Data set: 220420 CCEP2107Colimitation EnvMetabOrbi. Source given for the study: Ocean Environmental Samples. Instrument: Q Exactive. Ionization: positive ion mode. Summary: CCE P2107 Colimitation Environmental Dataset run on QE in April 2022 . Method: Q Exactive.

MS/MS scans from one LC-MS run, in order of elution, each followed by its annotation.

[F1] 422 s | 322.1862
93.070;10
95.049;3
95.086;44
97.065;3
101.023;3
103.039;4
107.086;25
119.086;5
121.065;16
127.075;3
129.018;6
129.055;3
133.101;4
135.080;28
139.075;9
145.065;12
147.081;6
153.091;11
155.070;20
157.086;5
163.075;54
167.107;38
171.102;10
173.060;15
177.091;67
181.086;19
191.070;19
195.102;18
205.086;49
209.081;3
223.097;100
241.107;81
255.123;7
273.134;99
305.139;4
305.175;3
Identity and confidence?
C14H28NO7+; most likely C14H24O7 as [M+NH4]+. No structure assigned. Confidence 0.99.
Annotated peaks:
  273.134: C13H21O6+ (loss of CH7NO)
  255.123: C13H19O5+ (loss of CH9NO2)
  241.107: C12H17O5+ (loss of C2H11NO2)
  223.097: C12H15O4+ (loss of C2H13NO3)
  205.086: C12H13O3+
  195.102: C11H15O3+
  191.070: C11H11O3+
  177.091: C11H13O2+
  173.060: C11H9O2+
  171.102: C9H15O3+
  167.107: C10H15O2+
  163.075: C10H11O2+
  157.086: C8H13O3+
  155.070: C8H11O3+
  153.091: C9H13O2+
  147.081: C10H11O+
  145.065: C10H9O+
  139.075: C8H11O2+
  135.080: C9H11O+
  133.101: C10H13+
  129.018: C5H5O4+
  121.065: C8H9O+
  119.086: C9H11+
  107.086: C8H11+
  95.086: C7H11+
  93.070: C7H9+

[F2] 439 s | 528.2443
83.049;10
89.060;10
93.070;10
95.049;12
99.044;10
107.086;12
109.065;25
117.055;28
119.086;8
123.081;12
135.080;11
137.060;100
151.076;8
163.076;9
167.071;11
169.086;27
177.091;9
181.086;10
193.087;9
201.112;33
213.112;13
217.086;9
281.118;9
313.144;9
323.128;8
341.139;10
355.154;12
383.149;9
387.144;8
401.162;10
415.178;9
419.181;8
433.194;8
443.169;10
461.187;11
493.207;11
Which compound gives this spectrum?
C25H38NO11+; most likely C25H34O11 as [M+NH4]+. No structure assigned. Confidence 0.93.
Annotated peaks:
  493.207: C25H33O10+ (loss of H2O + NH3)
  383.149: C22H23O6+
  281.118: C18H17O3+
  217.086: C13H13O3+
  213.112: C11H17O4+
  201.112: C10H17O4+
  193.087: C11H13O3+
  181.086: C10H13O3+
  177.091: C11H13O2+
  169.086: C9H13O3+
  167.071: C9H11O3+
  163.076: C10H11O2+
  151.076: C9H11O2+
  137.060: C8H9O2+
  135.080: C9H11O+
  123.081: C8H11O+
  119.086: C9H11+
  117.055: C5H9O3+
  109.065: C7H9O+
  107.086: C8H11+
  99.044: C5H7O2+
  95.049: C6H7O+
  93.070: C7H9+
  89.060: C4H9O2+
  83.049: C5H7O+

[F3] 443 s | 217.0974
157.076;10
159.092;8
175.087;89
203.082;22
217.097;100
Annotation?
C12H13N2O2+; most likely C12H12N2O2 as [M+H]+. No structure assigned. Confidence 0.99.
Annotated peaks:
  217.097: C12H13N2O2+ precursor
  203.082: C11H11N2O2+ (loss of CH2)
  175.087: C10H11N2O+ (loss of C2H2O)
  159.092: C10H11N2+ (loss of C2H2O2)
  157.076: C10H9N2+ (loss of C2H4O2)

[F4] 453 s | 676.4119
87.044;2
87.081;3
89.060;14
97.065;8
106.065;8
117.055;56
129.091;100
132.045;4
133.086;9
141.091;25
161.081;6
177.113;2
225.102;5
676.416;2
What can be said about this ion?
C30H62NO15+; most likely C30H58O15 as [M+NH4]+. No structure assigned. Confidence 0.99.
Annotated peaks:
  676.416: C30H62NO15+ precursor
  161.081: C7H13O4+
  141.091: C8H13O2+
  133.086: C6H13O3+
  129.091: C7H13O2+
  117.055: C5H9O3+
  97.065: C6H9O+
  89.060: C4H9O2+

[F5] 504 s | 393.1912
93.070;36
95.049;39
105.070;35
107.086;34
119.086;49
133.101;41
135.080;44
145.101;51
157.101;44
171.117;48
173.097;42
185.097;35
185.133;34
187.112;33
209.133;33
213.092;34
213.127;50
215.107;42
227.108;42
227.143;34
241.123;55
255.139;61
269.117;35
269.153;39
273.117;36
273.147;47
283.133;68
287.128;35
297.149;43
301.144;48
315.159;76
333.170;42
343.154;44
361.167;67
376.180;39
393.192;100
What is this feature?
Ion formula C21H29O7+; adduct and structure open. Confidence 1.00.
Annotated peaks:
  393.192: C21H29O7+ precursor
  343.154: C20H23O5+ (loss of CH6O2)
  333.170: C19H25O5+ (loss of C2H4O2)
  315.159: C19H23O4+ (loss of C2H6O3)
  301.144: C18H21O4+ (loss of C3H8O3)
  297.149: C19H21O3+ (loss of C2H8O4)
  287.128: C17H19O4+
  283.133: C18H19O3+
  269.153: C18H21O2+
  255.139: C17H19O2+
  241.123: C16H17O2+
  227.143: C16H19O+
  227.108: C15H15O2+
  215.107: C14H15O2+
  213.127: C15H17O+
  213.092: C14H13O2+
  209.133: C16H17+
  187.112: C13H15O+
  185.133: C14H17+
  185.097: C13H13O+
  173.097: C12H13O+
  171.117: C13H15+
  157.101: C12H13+
  145.101: C11H13+
  135.080: C9H11O+
  133.101: C10H13+
  119.086: C9H11+
  107.086: C8H11+
  105.070: C8H9+
  95.049: C6H7O+
  93.070: C7H9+
